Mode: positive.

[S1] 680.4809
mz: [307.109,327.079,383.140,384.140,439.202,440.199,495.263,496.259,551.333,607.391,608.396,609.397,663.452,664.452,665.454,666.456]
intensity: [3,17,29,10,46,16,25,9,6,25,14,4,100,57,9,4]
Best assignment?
Ion formula C42H67NO4P+; adduct and structure open. Estimated probability 0.94. RT = 34.0 min.
Fragment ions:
  383.140: C22H24O4P+
  439.202: C26H32O4P+
  440.199: C25H31NO4P+
  496.259: C29H39NO4P+ (C13H28 lost)
  551.333: C34H48O4P+ (C8H19N lost)
  607.391: C38H56O4P+ (C4H11N lost)
  608.396: C38H57O4P+•
  663.452: C42H64O4P+ (NH3 lost)
  664.452: C41H63NO4P+ (CH4 lost)

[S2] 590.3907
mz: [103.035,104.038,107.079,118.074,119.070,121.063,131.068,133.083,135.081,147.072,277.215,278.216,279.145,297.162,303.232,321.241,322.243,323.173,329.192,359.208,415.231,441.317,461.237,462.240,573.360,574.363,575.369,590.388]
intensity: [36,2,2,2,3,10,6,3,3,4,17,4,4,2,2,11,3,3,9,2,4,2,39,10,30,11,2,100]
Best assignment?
Ion formula C30H56NO10+; adduct and structure open. Estimated probability 0.99. RT = 23.7 min.
Fragment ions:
  119.070: C5H11O3+
  135.081: C9H11O+
  277.215: C18H29O2+
  279.145: C12H23O7+
  297.162: C23H21+
  303.232: C20H31O2+
  321.241: C20H33O3+
  359.208: C18H31O7+
  415.231: C21H35O8+ (C9H21NO2 lost)
  461.237: C22H37O10+ (C8H19N lost)
  573.360: C30H53O10+ (NH3 lost)
  590.388: C30H56NO10+ precursor

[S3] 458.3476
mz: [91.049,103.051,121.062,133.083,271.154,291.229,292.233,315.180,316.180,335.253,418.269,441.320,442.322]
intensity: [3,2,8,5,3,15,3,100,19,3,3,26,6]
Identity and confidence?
Likely formula C25H44O6 ([M+NH4]+, ion C25H48NO6+). Estimated probability 0.93. RT = 26.0 min.
Fragment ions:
  315.180: C16H27O6+ (C9H21N lost)
  441.320: C25H45O6+ (NH3 lost)
Candidates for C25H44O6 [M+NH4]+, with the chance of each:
  26% CCCCCCC(C)(C)c1ccc(OCCOCCOCCOCCOCCO)cc1
  11% CCCCCCCCCc1ccc(OCCOCCOCCOCCOCCO)cc1
  4% CCCCCC(C)(CC)c1ccc(OCCOCCOCCOCCOCCO)cc1
  59% not listed

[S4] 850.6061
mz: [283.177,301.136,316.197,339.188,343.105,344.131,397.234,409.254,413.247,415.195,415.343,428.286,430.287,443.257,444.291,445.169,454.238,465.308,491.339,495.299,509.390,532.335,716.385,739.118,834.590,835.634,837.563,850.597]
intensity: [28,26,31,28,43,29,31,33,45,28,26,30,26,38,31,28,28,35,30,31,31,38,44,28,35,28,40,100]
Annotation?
Not annotated. RT = 24.6 min

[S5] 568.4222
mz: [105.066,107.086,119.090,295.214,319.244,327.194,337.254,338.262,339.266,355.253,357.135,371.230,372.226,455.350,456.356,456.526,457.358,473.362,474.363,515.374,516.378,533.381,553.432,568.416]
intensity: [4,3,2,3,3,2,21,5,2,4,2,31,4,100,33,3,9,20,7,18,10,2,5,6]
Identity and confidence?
Ion formula C32H58NO7+; adduct and structure open. Estimated probability 0.99. RT = 28.1 min.
Fragment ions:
  371.230: C19H33NO6+•
  455.350: C30H47O3+ (C2H11NO4 lost)
  473.362: C30H49O4+ (C2H9NO3 lost)
  515.374: C32H51O5+ (2 H2O + NH3 lost)
  568.416: C32H58NO7+ precursor

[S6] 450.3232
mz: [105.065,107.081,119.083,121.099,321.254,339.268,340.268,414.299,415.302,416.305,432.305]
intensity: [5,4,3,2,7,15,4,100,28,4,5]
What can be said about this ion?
Best ion formula, uncertain: C26H44NO5+. This ion alone may not settle the call. Estimated probability 0.75. RT = 16.8 min.
Fragment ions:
  339.268: C24H35O+ (C2H9NO4 lost)
  414.299: C26H40NO3+ (2 H2O lost)

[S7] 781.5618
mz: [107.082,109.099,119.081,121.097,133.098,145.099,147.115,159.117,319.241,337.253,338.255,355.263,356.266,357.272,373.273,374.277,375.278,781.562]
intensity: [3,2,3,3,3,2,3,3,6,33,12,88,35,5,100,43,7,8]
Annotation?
Ion formula C48H77O8+; adduct and structure open. Likely class: Steroids and steroid derivatives. Estimated probability 1.00. RT = 20.5 min.
Fragment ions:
  319.241: C24H31+
  337.253: C24H33O+
  355.263: C24H35O2+
  373.273: C24H37O3+
  781.562: C48H77O8+ precursor

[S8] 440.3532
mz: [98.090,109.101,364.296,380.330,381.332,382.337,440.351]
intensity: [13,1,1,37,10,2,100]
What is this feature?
Likely formula C29H45NO2 ([M+H]+, ion C29H46NO2+). Estimated probability 0.98. RT = 16.8 min.
Fragment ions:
  380.330: C27H42N+ (C2H4O2 lost)
  440.351: C29H46NO2+ precursor
Candidates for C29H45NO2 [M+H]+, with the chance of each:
  10% CC(=O)OC1CCC2(C)C(=CCC3C2CCC2(C)C3CC3C2C(C)C2CCC(C)CN23)C1
  3% CC(=O)OC1CC2C3CC=C4CC=CCC4(C)C3CCC2(C)C1C(C)C1CCC(C)CN1 (in silico)
  87% not listed

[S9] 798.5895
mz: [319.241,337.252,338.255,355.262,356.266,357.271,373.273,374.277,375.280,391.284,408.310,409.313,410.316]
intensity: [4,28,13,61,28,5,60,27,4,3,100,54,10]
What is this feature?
Ion formula C48H80NO8+; adduct and structure open. This ion alone may not settle the call. Estimated probability 0.97. RT = 20.5 min.
Fragment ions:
  337.252: C24H33O+
  355.262: C24H35O2+
  373.273: C24H37O3+
  408.310: C24H42NO4+
  409.313: C28H41O2+

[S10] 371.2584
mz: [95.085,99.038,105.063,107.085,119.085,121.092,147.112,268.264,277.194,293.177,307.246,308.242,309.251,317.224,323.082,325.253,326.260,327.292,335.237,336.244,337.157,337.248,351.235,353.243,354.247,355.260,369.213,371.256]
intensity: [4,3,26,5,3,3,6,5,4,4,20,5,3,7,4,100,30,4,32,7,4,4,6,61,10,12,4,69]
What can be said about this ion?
Ion formula C24H35O3+; adduct and structure open. May be an in-source fragment. Estimated probability 0.98. RT = 19.1 min.
Fragment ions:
  107.085: C8H11+
  277.194: C21H25+ (C3H10O3 lost)
  325.253: C23H33O+ (CH2O2 lost)
  326.260: C23H34O+•
  335.237: C24H31O+ (2 H2O lost)
  371.256: C24H35O3+ precursor

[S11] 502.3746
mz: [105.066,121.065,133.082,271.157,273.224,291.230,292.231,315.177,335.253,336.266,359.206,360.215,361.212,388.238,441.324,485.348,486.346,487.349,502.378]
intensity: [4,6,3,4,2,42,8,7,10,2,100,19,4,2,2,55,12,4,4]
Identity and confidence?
Likely formula C27H48O7 ([M+NH4]+, ion C27H52NO7+). Estimated probability 0.95. RT = 25.8 min.
Fragment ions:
  121.065: C8H9O+
  359.206: C18H31O7+ (C9H21N lost)
  485.348: C27H49O7+ (NH3 lost)
  486.346: C26H48NO7+ (CH4 lost)
  502.378: C27H52NO7+ precursor
Candidates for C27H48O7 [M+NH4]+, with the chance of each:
  16% CCCCCCC(C)(C)c1ccc(OCCOCCOCCOCCOCCOCCO)cc1
  4% CCCCCCCCCc1ccc(OCCOCCOCCOCCOCCOCCO)cc1
  80% not listed

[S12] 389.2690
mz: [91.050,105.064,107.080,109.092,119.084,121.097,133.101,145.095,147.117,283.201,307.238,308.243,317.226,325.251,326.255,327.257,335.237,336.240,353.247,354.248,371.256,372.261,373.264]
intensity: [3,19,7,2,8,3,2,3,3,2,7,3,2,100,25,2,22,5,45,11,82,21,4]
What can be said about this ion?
Ion formula C24H37O4+; adduct and structure open. This ion alone may not settle the call. Estimated probability 0.92. RT = 19.1 min.
Fragment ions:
  325.251: C23H33O+ (CH2O2 + H2O lost)
  335.237: C24H31O+ (3 H2O lost)
  353.247: C24H33O2+ (2 H2O lost)

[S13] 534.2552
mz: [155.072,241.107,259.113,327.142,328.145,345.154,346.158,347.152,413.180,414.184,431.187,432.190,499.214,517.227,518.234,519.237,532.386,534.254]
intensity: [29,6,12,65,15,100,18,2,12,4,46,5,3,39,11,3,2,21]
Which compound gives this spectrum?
Level 4: C20H36N7O10+. RT = 20.3 min.
Fragment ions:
  155.072: C11H9N+•
  241.107: C12H17O5+
  413.180: C16H25N6O7+ (C4H11NO3 lost)
  431.187: C16H27N6O8+ (C4H9NO2 lost)
  517.227: C20H33N6O10+ (NH3 lost)
  518.234: C20H34N6O10+•
  534.254: C20H36N7O10+ precursor

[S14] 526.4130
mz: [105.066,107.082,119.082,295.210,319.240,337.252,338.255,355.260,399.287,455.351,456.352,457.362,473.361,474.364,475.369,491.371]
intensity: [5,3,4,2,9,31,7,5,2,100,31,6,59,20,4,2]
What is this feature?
Likely formula C30H52O6 ([M+NH4]+, ion C30H56NO6+). Estimated probability 0.95. RT = 25.0 min.
Fragment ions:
  455.351: C30H47O3+ (H9NO3 lost)
  473.361: C30H49O4+ (2 H2O + NH3 lost)
Candidates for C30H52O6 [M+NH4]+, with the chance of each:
  30% CCCCOCCOC(=O)CCC(C)C1CCC2C3C(O)CC4CC(O)CCC4(C)C3CC(O)C12C
  9% CC(CCC(=O)O)C1CCC2C3C(O)CC4CC(O)CC(C(C)OC(C)(C)C)C4(C)C3CC(O)C12C
  5% CCCCOC(C)OC(=O)CCC(C)C1CCC2C3C(O)CC4CC(O)CCC4(C)C3CC(O)C12C
  56% not listed

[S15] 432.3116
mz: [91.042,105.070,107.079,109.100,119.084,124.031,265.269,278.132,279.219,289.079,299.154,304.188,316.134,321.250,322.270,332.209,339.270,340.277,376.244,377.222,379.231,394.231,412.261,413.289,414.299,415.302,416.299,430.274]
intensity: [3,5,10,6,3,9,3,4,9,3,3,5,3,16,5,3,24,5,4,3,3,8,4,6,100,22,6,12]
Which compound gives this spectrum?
Ion formula C26H42NO4+; adduct and structure open. Estimated probability 1.00. RT = 16.8 min.
Fragment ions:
  105.070: C8H9+
  339.270: C24H35O+ (C2H7NO3 lost)
  414.299: C26H40NO3+ (H2O lost)

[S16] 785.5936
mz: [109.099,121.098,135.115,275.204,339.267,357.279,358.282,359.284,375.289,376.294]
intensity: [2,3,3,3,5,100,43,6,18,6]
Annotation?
Best ion formula, uncertain: C48H81O8+. Estimated probability 0.88. RT = 19.9 min.
Fragment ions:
  339.267: C24H35O+
  357.279: C24H37O2+
  375.289: C24H39O3+

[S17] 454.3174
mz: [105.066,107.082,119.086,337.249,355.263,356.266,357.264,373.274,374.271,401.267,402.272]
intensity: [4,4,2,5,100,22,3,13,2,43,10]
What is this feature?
Likely formula C25H40O6 ([M+NH4]+, ion C25H44NO6+). Estimated probability 0.98. RT = 19.5 min.
Fragment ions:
  355.263: C24H35O2+ (CH9NO4 lost)
  373.274: C24H37O3+ (CH7NO3 lost)
  401.267: C25H37O4+ (2 H2O + NH3 lost)
Candidates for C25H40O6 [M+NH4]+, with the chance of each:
  8% CC(CCC(=O)O)C1CCC2C3C(O)CC4CC(OC=O)CCC4(C)C3CC(O)C12C (in silico)
  6% CC(CC(C(=O)O)C(=O)O)C1CCC2C3CCC4CC(O)CCC4(C)C3CC(O)C12C
  86% not listed

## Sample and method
Listed for the study as a whole: Salinispora, Pseudomonas stutzeri, Pseudomonas plecoglossicida, Bacillus velezensis
Instrument: micrOTOF-Q II
Preparation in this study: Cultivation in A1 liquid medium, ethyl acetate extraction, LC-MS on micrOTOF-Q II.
Sample: extract: ethyl acetate; medium: A1 liquid medium; material: culture extract
Dataset: Dataset Creation from GNPS Molcular Networking - LOTE03
Accession: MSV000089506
